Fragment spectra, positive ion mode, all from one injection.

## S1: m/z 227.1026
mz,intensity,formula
70.065,62,C4H8N+
72.081,6,C4H10N+
84.045,41,C4H6NO+
84.081,15,C5H10N+
86.097,10,C5H12N+
87.044,8,C4H7O2+
103.039,6,C4H7O3+
108.044,9,C6H6NO+
112.076,7,C6H10NO+
116.071,78,C5H10NO2+
121.065,7,C8H9O+
126.055,15,C6H8NO2+
128.071,7,C6H10NO2+
139.039,9,C7H7O3+
140.071,6,C7H10NO2+
149.060,20,C9H9O2+
150.032,27,C8H6O3+•
155.058,12,C7H9NO3+•
164.071,15,C9H10NO2+
166.086,16,C9H12NO2+
170.081,45,C8H12NO3+
181.097,25,C9H13N2O2+
182.058,10,
192.066,32,C10H10NO3+
209.092,100,C10H13N2O3+
210.096,13,
210.112,8,
227.103,29,precursor
Assignment: The ion is C10H15N2O4+. (p = 1.00). It comes off at 0.5 min.

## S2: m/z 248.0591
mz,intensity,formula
56.050,17,C3H6N+
70.065,10,C4H8N+
72.081,7,C4H10N+
86.060,4,C4H8NO+
86.097,7,C5H12N+
88.039,4,C3H6NO2+
98.060,6,C5H8NO+
104.053,36,C4H10NS+
111.044,5,C6H7O2+
112.022,5,C5H6NS+
116.071,28,C5H10NO2+
132.102,11,C6H14NO2+
138.038,6,C7H8NS+
156.048,4,C7H10NOS+
158.027,16,C6H8NO2S+
160.076,11,
166.086,4,C9H12NO2+
184.043,100,C8H10NO2S+
185.046,7,
201.124,6,
202.053,9,C8H12NO3S+
224.928,7,
230.048,83,C9H12NO4S+
231.052,6,
248.059,6,precursor
Assignment: Likely formula C9H13NO5S ([M+H]+, ion C9H14NO5S+). Class: Carboxylic acids and derivatives. (p = 0.91). It comes off at 0.6 min.
Ranked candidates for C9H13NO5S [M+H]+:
  CSCCC(NC(=O)C=CC(=O)O)C(=O)O: 0.33
  C=C(C(=O)O)C(=O)NC(CCSC)C(=O)O (in silico): 0.04
  something else: 0.63

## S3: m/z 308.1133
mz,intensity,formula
55.055,11,C4H7+
70.066,26,C4H8N+
72.081,34,C4H10N+
81.070,10,C6H9+
83.049,45,C5H7O+
84.081,45,C5H10N+
86.097,13,C5H12N+
115.087,14,
116.071,12,C5H10NO2+
129.102,14,
133.102,13,C10H13+
146.060,21,C9H8NO+
157.076,10,
162.055,99,C9H8NO2+
163.039,48,C9H7O3+
190.050,20,C10H8NO3+
192.138,12,C12H18NO+
203.034,13,C11H7O4+
208.061,10,C10H10NO4+
221.045,100,C11H9O5+
221.129,10,
233.129,13,
234.113,32,C13H16NO3+
250.071,13,C12H12NO5+
262.155,33,
290.103,16,C15H16NO5+
292.118,15,
292.166,13,
Assignment: Likely formula C15H17NO6 ([M+H]+, ion C15H18NO6+). (p = 0.89). It comes off at 2.0 min.

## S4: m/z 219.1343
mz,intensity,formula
60.045,25,C2H6NO+
72.045,9,C3H6NO+
85.065,9,C5H9O+
86.097,18,C5H12N+
90.055,100,C3H8NO2+
95.060,6,C5H7N2+
98.024,6,C4H4NO2+
103.075,6,C5H11O2+
116.034,15,C4H6NO3+
124.076,12,C7H10NO+
132.102,22,C6H14NO2+
142.086,7,C7H12NO2+
173.129,13,C8H17N2O2+
174.055,4,
175.087,4,
176.118,7,
184.097,23,C9H14NO3+
202.107,33,C9H16NO4+
219.134,5,precursor
Assignment: Likely formula C9H18N2O4 ([M+H]+, ion C9H19N2O4+). (p = 0.96). It comes off at 0.5 min.
Ranked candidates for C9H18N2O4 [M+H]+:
  Pantothenamide, CC(C)(CO)C(O)C(=O)NCCC(N)=O: 0.47
  CC(C)(CN)C(O)C(=O)NCCC(=O)O: 0.04
  something else: 0.49

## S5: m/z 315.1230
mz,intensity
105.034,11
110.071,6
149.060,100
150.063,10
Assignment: Unknown. It comes off at 1.0 min.

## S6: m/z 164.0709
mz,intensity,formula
55.018,1,C3H3O+
81.070,1,C6H9+
91.054,1,C7H7+
93.070,1,C7H9+
95.049,1,C6H7O+
105.034,11,C7H5O+
105.070,1,C8H9+
106.037,1,
107.086,1,
118.065,1,C8H8N+
119.086,1,
120.081,1,C8H10N+
121.101,1,
122.060,7,C7H8NO+
123.064,1,
135.117,1,
136.076,1,C8H10NO+
142.967,1,
146.060,1,C9H8NO+
147.081,1,
164.071,100,precursor
Assignment: The ion is C9H10NO2+. (p = 1.00). It comes off at 2.5 min.

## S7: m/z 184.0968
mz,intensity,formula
95.086,6,C7H11+
126.092,11,C7H12NO+
138.092,41,C8H12NO+
166.087,100,C9H12NO2+
167.090,10,
184.097,4,precursor
Assignment: Likely formula C9H13NO3 ([M+H]+, ion C9H14NO3+). (p = 0.93). It comes off at 1.9 min.

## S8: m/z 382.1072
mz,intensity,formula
70.066,100,C4H8N+
71.069,4,
188.071,11,C11H10NO2+
205.097,8,C11H13N2O2+
234.124,24,C12H16N3O2+
235.128,6,
302.150,38,C16H20N3O3+
303.155,6,
Assignment: Likely formula C16H19N3O6S ([M+H]+, ion C16H20N3O6S+). (p = 0.72). It comes off at 1.9 min.
Ranked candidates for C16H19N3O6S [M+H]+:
  O=C(O)C(Cc1cn(S(=O)(=O)O)c2ccccc12)NC(=O)C1CCCN1 (in silico): 0.13
  something else: 0.87

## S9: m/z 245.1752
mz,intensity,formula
72.081,12,
81.070,21,C6H9+
83.086,15,C6H11+
86.097,11,
93.070,13,C7H9+
95.086,13,C7H11+
101.060,19,C5H9O2+
107.086,40,C8H11+
109.065,27,C7H9O+
109.101,19,C8H13+
118.065,25,
120.081,10,
121.101,31,
123.081,13,C8H11O+
135.117,11,C10H15+
147.117,18,C11H15+
151.112,14,C10H15O+
153.091,23,
163.148,100,C12H19+
164.152,15,
167.107,14,C10H15O2+
169.086,27,
191.143,22,C13H19O+
193.123,15,C12H17O2+
209.154,64,C13H21O2+
211.133,20,C12H19O3+
217.134,34,
227.164,24,C13H23O3+
Assignment: Formula C13H24O4 ([M+H]+), rings plus double bonds: 2. No structure assigned. It comes off at 2.7 min.

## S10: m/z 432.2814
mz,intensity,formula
70.066,15,
72.081,20,
84.081,5,
86.097,7,
87.044,5,C4H7O2+
89.060,100,C4H9O2+
93.070,5,C7H9+
105.070,4,C8H9+
116.071,6,
121.065,7,C8H9O+
123.044,7,C7H7O2+
133.086,64,C6H13O3+
137.060,8,C8H9O2+
145.029,18,C9H5O2+
149.060,47,C9H9O2+
150.063,14,
164.070,6,C9H10NO2+
167.071,27,C9H11O3+
168.074,5,
177.055,91,C10H9O3+
177.112,13,C8H17O4+
178.058,28,
415.254,5,C18H39O10+
Assignment: The ion is C18H42NO10+. Class: Organooxygen compounds. (p = 0.92). It comes off at 2.4 min.

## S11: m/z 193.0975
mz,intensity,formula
86.097,4,
135.044,12,C8H7O2+
146.060,100,C9H8NO+
147.064,11,
153.055,4,
175.087,5,C10H11N2O+
176.071,17,C10H10NO2+
193.097,18,precursor
Assignment: The ion is C10H13N2O2+. (p = 0.99). It comes off at 0.4 min.

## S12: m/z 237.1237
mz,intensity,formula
59.050,10,C3H7O+
82.065,5,C5H8N+
84.045,4,C4H6NO+
86.097,4,C5H12N+
87.044,7,C4H7O2+
89.060,4,
90.977,12,
105.034,50,C7H5O+
114.055,7,C5H8NO2+
120.081,86,C8H10N+
121.084,6,
132.081,13,C9H10N+
142.050,14,C6H8NO3+
147.068,4,
148.076,5,C9H10NO+
149.060,37,C9H9O2+
163.076,30,C10H11O2+
166.087,100,C9H12NO2+
167.090,10,
191.118,5,C11H15N2O+
192.066,46,C10H10NO3+
192.102,36,C11H14NO2+
193.069,5,
213.923,7,
221.129,16,
237.124,10,precursor
Assignment: Likely formula C12H16N2O3 ([M+H]+, ion C12H17N2O3+). (p = 0.74). It comes off at 1.0 min.
Ranked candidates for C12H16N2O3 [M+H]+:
  Ala-phe, CC(N)C(=O)NC(Cc1ccccc1)C(=O)O: 0.10
  something else: 0.90

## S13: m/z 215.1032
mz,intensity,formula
70.066,100,C4H8N+
71.069,6,
72.081,9,C4H10N+
84.081,10,C5H10N+
84.960,14,
110.060,4,C6H8NO+
116.071,6,C5H10NO2+
129.102,8,C6H13N2O+
130.050,8,C5H8NO3+
130.086,4,C6H12NO2+
137.071,4,C7H9N2O+
138.055,5,C7H8NO2+
152.071,9,C8H10NO2+
179.082,7,C9H11N2O2+
180.066,6,C9H10NO3+
189.044,4,
197.092,9,C9H13N2O3+
198.076,10,C9H12NO4+
206.070,6,
215.103,16,precursor
Assignment: The ion is C9H15N2O4+. Class: Carboxylic acids and derivatives. (p = 1.00). It comes off at 0.4 min.

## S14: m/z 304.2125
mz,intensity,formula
72.081,22,
81.070,6,C6H9+
93.070,5,C7H9+
95.086,7,C7H11+
107.086,5,C8H11+
133.101,6,C10H13+
135.080,7,C9H11O+
144.138,5,
151.112,9,C10H15O+
159.092,7,
173.133,6,C13H17+
179.107,7,
187.148,5,C14H19+
188.071,16,
191.143,9,C13H19O+
193.122,11,C12H17O2+
197.045,7,
203.143,5,C14H19O+
205.097,14,
205.159,6,C14H21O+
207.138,5,C13H19O2+
215.143,10,C15H19O+
233.154,26,C15H21O2+
251.164,25,C15H23O3+
252.168,5,
269.175,100,C15H25O4+
270.178,22,
287.092,11,
Assignment: The ion is C15H30NO5+. (p = 1.00). It comes off at 2.2 min.

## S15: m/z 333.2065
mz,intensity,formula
81.070,6,C6H9+
93.070,4,C7H9+
95.086,5,C7H11+
105.034,8,C7H5O+
107.049,5,C7H7O+
107.086,4,C8H11+
126.091,4,
137.096,7,C9H13O+
146.060,7,
149.060,100,C9H9O2+
150.063,26,
164.071,6,
205.086,4,C12H13O3+
251.180,4,C19H23+
269.190,12,C19H25O+
287.201,10,C19H27O2+
315.196,9,C20H27O3+
Assignment: The ion is C20H29O4+. (p = 1.00). It comes off at 2.8 min.

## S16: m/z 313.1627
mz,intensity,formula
72.081,4,
81.070,4,C6H9+
105.034,15,C7H5O+
124.076,17,
136.076,4,
149.060,100,C9H9O2+
154.086,10,
166.087,4,
168.102,75,
169.105,7,
214.048,13,
267.170,6,
313.163,67,precursor
Assignment: Likely formula C14H26O6 ([M+Na]+, ion C14H26NaO6+). This ion alone may not settle the call. (p = 0.91). It comes off at 2.9 min.

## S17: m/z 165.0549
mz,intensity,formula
84.960,45,
91.054,5,C7H7+
95.049,21,C6H7O+
102.970,6,
105.034,6,C7H5O+
119.049,33,C8H7O+
120.081,5,
123.044,100,C7H7O2+
124.048,8,
147.044,18,C9H7O2+
148.040,9,
165.055,4,precursor
Assignment: The ion is C9H9O3+. (p = 1.00). It comes off at 0.4 min.

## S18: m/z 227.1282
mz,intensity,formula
67.055,22,C5H7+
81.070,20,C6H9+
85.065,64,C5H9O+
91.054,19,C7H7+
93.070,35,C7H9+
95.086,25,C7H11+
105.070,34,C8H9+
107.086,37,C8H11+
119.086,26,C9H11+
121.101,30,
124.076,33,
131.086,49,C10H11+
133.101,100,C10H13+
145.101,25,
147.117,82,C11H15+
149.060,38,
149.096,48,C10H13O+
149.133,21,C11H17+
151.112,19,C10H15O+
163.112,23,C11H15O+
165.127,20,C11H17O+
167.107,24,C10H15O2+
175.112,21,
191.107,52,C12H15O2+
193.123,85,
209.117,53,C12H17O3+
210.113,23,
227.126,43,precursor
Assignment: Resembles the [M+H]+ spectrum of Methyl jasmonate (CCC=CCC1C(=O)CCC1CC(=O)OC, m/z 225.1485); the precursor differs by +O -CH2. 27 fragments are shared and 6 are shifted. Formula C12H18O4, [M+H]+. Treat the relationship as a lead only. It comes off at 2.4 min.

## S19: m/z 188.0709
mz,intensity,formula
67.055,4,C5H7+
81.070,5,
83.086,5,
109.065,4,
109.101,7,
111.081,6,
118.065,21,C8H8N+
125.096,5,
126.091,11,
144.081,19,C10H10N+
146.060,100,C9H8NO+
147.064,10,
153.091,5,
169.097,50,
170.060,7,C11H8NO+
170.101,6,
188.071,31,precursor
Assignment: The ion is C11H10NO2+. (p = 1.00). It comes off at 1.0 min.

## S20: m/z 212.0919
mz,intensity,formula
70.066,100,C4H8N+
84.081,20,C5H10N+
87.044,47,C4H7O2+
95.061,17,
105.034,6,C7H5O+
108.045,32,C6H6NO+
110.060,7,C6H8NO+
110.071,4,
112.087,7,
116.071,27,C5H10NO2+
126.055,60,C6H8NO2+
149.060,9,C9H9O2+
168.066,7,C8H10NO3+
184.097,5,C9H14NO3+
194.082,9,C10H12NO3+
194.093,28,
195.113,6,
195.149,6,
212.092,56,precursor
Assignment: Likely formula C10H13NO4 ([M+H]+, ion C10H14NO4+). (p = 0.74). It comes off at 0.3 min.

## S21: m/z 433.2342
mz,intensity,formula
56.050,7,C3H6N+
60.045,4,C2H6NO+
70.066,58,C4H8N+
72.081,100,C4H10N+
73.084,5,
74.060,6,C3H8NO+
84.045,6,C4H6NO+
84.081,6,C5H10N+
86.097,16,C5H12N+
89.107,7,C4H13N2+
101.071,4,C4H9N2O+
113.873,5,
116.071,8,C5H10NO2+
120.081,10,C8H10N+
121.065,6,C8H9O+
137.060,6,C8H9O2+
143.081,11,C6H11N2O2+
149.060,46,C9H9O2+
150.063,5,
151.076,6,C9H11O2+
191.070,12,C11H11O3+
207.024,6,
221.129,19,C12H17N2O2+
231.077,9,C12H11N2O3+
269.222,5,C15H29N2O2+
285.112,16,C17H17O4+
394.006,5,
433.234,54,precursor
Assignment: The ion is C23H33N2O6+. (p = 0.99). It comes off at 2.2 min.

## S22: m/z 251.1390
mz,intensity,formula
59.050,8,C3H7O+
66.013,3,
80.050,15,C5H6N+
84.081,3,C5H10N+
86.097,4,C5H12N+
87.044,4,C4H7O2+
101.060,6,C5H9O2+
104.099,3,
107.086,4,C8H11+
123.117,4,C9H15+
136.076,7,C8H10NO+
143.074,4,
205.134,50,C12H17N2O+
206.137,10,
251.139,100,precursor
Assignment: Best ion formula, uncertain: C13H19N2O3+. (p = 0.83). It comes off at 1.1 min.

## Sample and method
Sample origin: Mus musculus
Instrument: Q Exactive
Study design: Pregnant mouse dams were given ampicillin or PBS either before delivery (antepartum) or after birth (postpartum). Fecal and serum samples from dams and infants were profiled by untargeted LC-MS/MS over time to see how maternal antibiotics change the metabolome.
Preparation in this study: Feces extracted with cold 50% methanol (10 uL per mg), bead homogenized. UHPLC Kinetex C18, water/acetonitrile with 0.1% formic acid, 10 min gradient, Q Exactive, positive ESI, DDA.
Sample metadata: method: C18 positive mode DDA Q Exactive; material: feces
Title: Maternal Infant Mouse Antibiotics
MassIVE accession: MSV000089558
